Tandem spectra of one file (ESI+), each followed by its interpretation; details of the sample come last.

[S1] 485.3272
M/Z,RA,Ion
55.0551,179,
81.0706,205,C6H9+
93.0705,200,C7H9+
95.0861,419,C7H11+
107.0863,269,C8H11+
109.1017,337,C8H13+
119.0861,348,C9H11+
121.1016,244,C9H13+
133.1015,295,C10H13+
135.1173,484,C10H15+
145.1019,203,C11H13+
147.1175,248,C11H15+
149.0965,999,C10H13O+
159.1174,369,C12H15+
161.1327,324,C12H17+
173.1328,247,C13H17+
175.1484,230,C13H19+
185.1332,440,
187.1488,422,C14H19+
191.1436,803,C13H19O+
199.1484,324,C15H19+
201.1641,182,
203.1436,234,
205.1597,235,C14H21O+
217.1589,248,C15H21O+
231.1387,177,
233.1542,349,C15H21O2+
439.3328,224,
Assignment: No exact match. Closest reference: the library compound, COC(=O)C1(C)CCC2(C)CCC3(C)C(=C2C1)CC(=O)C1C2(C)CCC(=O)C(C)(C)C2CCC13C ([M+H]+ 483.3469), shifted by +1.9793 (+O -CH2). That gives C30H44O5 ([M+H]+). The scaffold is a hypothesis. RT = 15.0 min

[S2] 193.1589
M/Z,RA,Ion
59.0501,173,C3H7O+
67.0552,44,C5H7+
69.0707,99,C5H9+
81.0707,143,C6H9+
91.0549,89,C7H7+
93.0706,142,C7H9+
95.0864,279,C7H11+
105.0705,255,C8H9+
107.0864,205,C8H11+
109.0654,39,
109.1018,103,C8H13+
119.0861,457,C9H11+
121.1013,125,C9H13+
123.0807,107,C8H11O+
123.1174,126,C9H15+
133.1017,999,C10H13+
135.0810,82,C9H11O+
135.1172,637,C10H15+
137.0972,44,C9H13O+
147.0638,260,
147.0809,54,
147.1173,531,C11H15+
151.0755,89,
151.1119,51,C10H15O+
157.1012,45,
175.1125,421,
175.1486,882,C13H19+
193.1590,481,C13H21O+ precursor
Assignment: Likely formula C13H20O ([M+H]+, ion C13H21O+). RT = 15.0 min.
Ranked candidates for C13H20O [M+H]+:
CC(=O)CCC1=C(C)C=CCC1(C)C 0.12
C=C1C2CCC(C2)C1(C)CCC(C)=O 0.07
2-[(1R,2S,3S,6R,7S)-3-tricyclo[5.2.1.02,6]decanyl]propanal, CC(C=O)C1CCC2C3CCC(C3)C12 0.05
4-(6,6-dimethyl-2-bicyclo[3.1.1]hept-2-enyl)butan-2-one, CC(=O)CCC1=CCC2CC1C2(C)C 0.04
other 0.72

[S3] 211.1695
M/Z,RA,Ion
69.0707,40,
71.0500,40,C4H7O+
81.0707,97,C6H9+
83.0864,30,
93.0707,61,C7H9+
95.0862,260,C7H11+
99.0811,72,C6H11O+
105.0341,165,
105.0706,70,C8H9+
107.0861,72,C8H11+
109.1018,95,C8H13+
113.0965,49,C7H13O+
119.0860,498,
121.1016,50,C9H13+
123.1174,74,C9H15+
133.1016,890,C10H13+
135.1172,291,C10H15+
137.0965,43,C9H13O+
147.1173,71,C11H15+
151.1121,72,C10H15O+
175.1145,52,
175.1487,999,C13H19+
176.1520,30,
193.1228,63,
193.1592,92,C13H21O+
211.1687,38,C13H23O2+ precursor
Assignment: Likely formula C13H22O2 ([M+H]+, ion C13H23O2+). RT = 15.0 min

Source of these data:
Organism or sample type: Mus musculus
Mass spectrometer: Q-Exactive
Study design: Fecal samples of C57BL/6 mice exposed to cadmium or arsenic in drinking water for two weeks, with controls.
Sample metadata: method: nanoLC Q-Exactive positive DDA; material: feces; medium: drinking water; strain: C57BL/6; time: 2 weeks exposure
Study: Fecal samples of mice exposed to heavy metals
